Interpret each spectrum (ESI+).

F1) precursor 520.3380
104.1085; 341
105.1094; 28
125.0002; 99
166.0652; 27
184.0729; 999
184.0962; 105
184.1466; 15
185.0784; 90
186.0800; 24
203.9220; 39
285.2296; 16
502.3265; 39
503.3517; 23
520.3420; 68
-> [M+H]+ of LPC 18:2, C26H50NO7P (rule-based lipid annotation). The chain is known only by its carbons and double bonds. Retention time: 1.7 min. Collision energy 20.
Peak formulas, by exact mass: 520.3420 C26H51NO7P+ precursor; 184.0962 C9H14NO3+; 184.0729 C5H15NO4P+; 125.0002 C2H6O4P+

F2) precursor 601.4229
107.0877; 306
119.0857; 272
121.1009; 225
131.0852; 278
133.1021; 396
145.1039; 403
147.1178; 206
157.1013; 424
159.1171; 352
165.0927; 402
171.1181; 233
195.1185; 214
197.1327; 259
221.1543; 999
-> Composition C40H57O4+; not identified further. Confidence 1.00. Retention time: 2.8 min. Collision energy 20.
Peak formulas, by exact mass: 221.1543 C14H21O2+; 197.1327 C15H17+; 159.1171 C12H15+; 157.1013 C12H13+; 147.1178 C11H15+; 133.1021 C10H13+; 131.0852 C10H11+; 121.1009 C9H13+; 119.0857 C9H11+

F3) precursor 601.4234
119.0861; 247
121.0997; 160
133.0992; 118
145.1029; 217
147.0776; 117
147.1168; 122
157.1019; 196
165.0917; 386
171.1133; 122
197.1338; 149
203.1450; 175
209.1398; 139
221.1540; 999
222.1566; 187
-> Composition C40H57O4+; not identified further. Confidence 1.00. Retention time: 2.9 min. Collision energy 20.
Peak formulas, by exact mass: 221.1540 C14H21O2+; 165.0917 C10H13O2+; 157.1019 C12H13+; 147.1168 C11H15+; 119.0861 C9H11+

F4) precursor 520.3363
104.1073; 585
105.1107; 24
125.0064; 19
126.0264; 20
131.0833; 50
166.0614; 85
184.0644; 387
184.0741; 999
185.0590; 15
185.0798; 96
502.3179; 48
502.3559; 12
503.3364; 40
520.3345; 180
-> lysophosphatidylcholine; LPC 18:2; C26H50NO7P; [M+H]+. The chain is known only by its carbons and double bonds. Retention time: 1.7 min. Collision energy 20.
Peak formulas, by exact mass: 520.3345 C26H51NO7P+ precursor; 184.0741 C5H15NO4P+; 104.1073 C5H14NO+

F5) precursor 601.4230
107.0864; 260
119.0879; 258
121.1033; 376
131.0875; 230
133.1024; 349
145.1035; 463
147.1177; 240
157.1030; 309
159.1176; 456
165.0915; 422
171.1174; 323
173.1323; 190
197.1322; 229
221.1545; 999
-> Composition C40H57O4+; not identified further. Likely class: Prenol lipids. Confidence 0.99. Retention time: 2.8 min. Collision energy 20.
Peak formulas, by exact mass: 221.1545 C14H21O2+; 197.1322 C15H17+; 173.1323 C13H17+; 171.1174 C13H15+; 165.0915 C10H13O2+; 159.1176 C12H15+; 147.1177 C11H15+; 107.0864 C8H11+

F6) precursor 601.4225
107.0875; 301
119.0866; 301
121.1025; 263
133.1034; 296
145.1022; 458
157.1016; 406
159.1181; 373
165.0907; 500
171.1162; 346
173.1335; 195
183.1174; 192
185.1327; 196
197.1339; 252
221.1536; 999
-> Composition C40H57O4+; not identified further. Confidence 1.00. Retention time: 2.8 min. Collision energy 20.
Peak formulas, by exact mass: 221.1536 C14H21O2+; 185.1327 C14H17+; 183.1174 C14H15+; 173.1335 C13H17+; 171.1162 C13H15+; 165.0907 C10H13O2+; 157.1016 C12H13+; 145.1022 C11H13+

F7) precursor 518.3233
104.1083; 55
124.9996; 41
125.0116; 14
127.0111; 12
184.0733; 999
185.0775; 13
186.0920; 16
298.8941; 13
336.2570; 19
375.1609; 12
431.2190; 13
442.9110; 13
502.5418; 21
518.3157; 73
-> LPC 18:3, C26H48NO7P, [M+H]+; lysophosphatidylcholine by its class-specific fragments. The chain is known only by its carbons and double bonds. Retention time: 1.3 min. Collision energy 20.
Peak formulas, by exact mass: 184.0733 C5H15NO4P+; 124.9996 C2H6O4P+

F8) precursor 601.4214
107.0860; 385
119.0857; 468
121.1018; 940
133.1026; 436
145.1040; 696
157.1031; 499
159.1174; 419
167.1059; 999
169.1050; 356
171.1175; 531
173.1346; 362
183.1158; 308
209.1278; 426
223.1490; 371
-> Composition C40H57O4+; not identified further. Likely class: Prenol lipids. Confidence 1.00. Retention time: 2.6 min. Collision energy 20.
Peak formulas, by exact mass: 223.1490 C17H19+; 183.1158 C14H15+; 171.1175 C13H15+; 167.1059 C10H15O2+; 159.1174 C12H15+; 121.1018 C9H13+; 119.0857 C9H11+; 107.0860 C8H11+

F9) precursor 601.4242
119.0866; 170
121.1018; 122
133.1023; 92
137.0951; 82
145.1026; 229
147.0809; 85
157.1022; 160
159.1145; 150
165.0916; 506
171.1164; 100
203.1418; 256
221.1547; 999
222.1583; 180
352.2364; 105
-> Composition C40H57O4+; not identified further. Confidence 1.00. Retention time: 3.0 min. Collision energy 20.
Peak formulas, by exact mass: 221.1547 C14H21O2+; 203.1418 C14H19O+; 171.1164 C13H15+; 165.0916 C10H13O2+; 147.0809 C10H11O+; 121.1018 C9H13+

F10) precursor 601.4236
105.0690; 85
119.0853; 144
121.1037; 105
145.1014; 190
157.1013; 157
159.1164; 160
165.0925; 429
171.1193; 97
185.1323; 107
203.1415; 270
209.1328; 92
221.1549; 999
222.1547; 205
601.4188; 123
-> Composition C40H57O4+; not identified further. Confidence 1.00. Retention time: 2.9 min. Collision energy 20.
Peak formulas, by exact mass: 601.4188 C40H57O4+ precursor; 221.1549 C14H21O2+; 209.1328 C16H17+; 185.1323 C14H17+; 159.1164 C12H15+; 157.1013 C12H13+; 145.1014 C11H13+; 119.0853 C9H11+; 105.0690 C8H9+

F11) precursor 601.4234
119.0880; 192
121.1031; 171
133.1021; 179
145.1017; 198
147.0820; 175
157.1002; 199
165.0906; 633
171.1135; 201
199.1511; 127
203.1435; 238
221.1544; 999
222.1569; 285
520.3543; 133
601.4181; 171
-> Composition C40H57O4+; not identified further. Likely class: Prenol lipids. Confidence 1.00. Retention time: 2.9 min. Collision energy 20.
Peak formulas, by exact mass: 601.4181 C40H57O4+ precursor; 520.3543 C34H48O4+•; 221.1544 C14H21O2+; 203.1435 C14H19O+; 165.0906 C10H13O2+; 157.1002 C12H13+; 145.1017 C11H13+; 133.1021 C10H13+

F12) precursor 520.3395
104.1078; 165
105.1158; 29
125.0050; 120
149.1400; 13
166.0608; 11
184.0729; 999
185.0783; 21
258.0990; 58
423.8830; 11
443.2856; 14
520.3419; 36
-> Lipid: LPC 18:2 (C26H50NO7P, [M+H]+). Retention time: 1.6 min. Collision energy 20.
Peak formulas, by exact mass: 520.3419 C26H51NO7P+ precursor; 184.0729 C5H15NO4P+; 104.1078 C5H14NO+

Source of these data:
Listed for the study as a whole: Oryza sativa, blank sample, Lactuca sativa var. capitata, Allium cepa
MS platform: Waters Xevo G2 Q-Tof
Sample: growth med: soil (promix and vermiculite); organism: Zea mays subsp. Mays; cultivar: Superior corn; tissue: leaf, stem
Title: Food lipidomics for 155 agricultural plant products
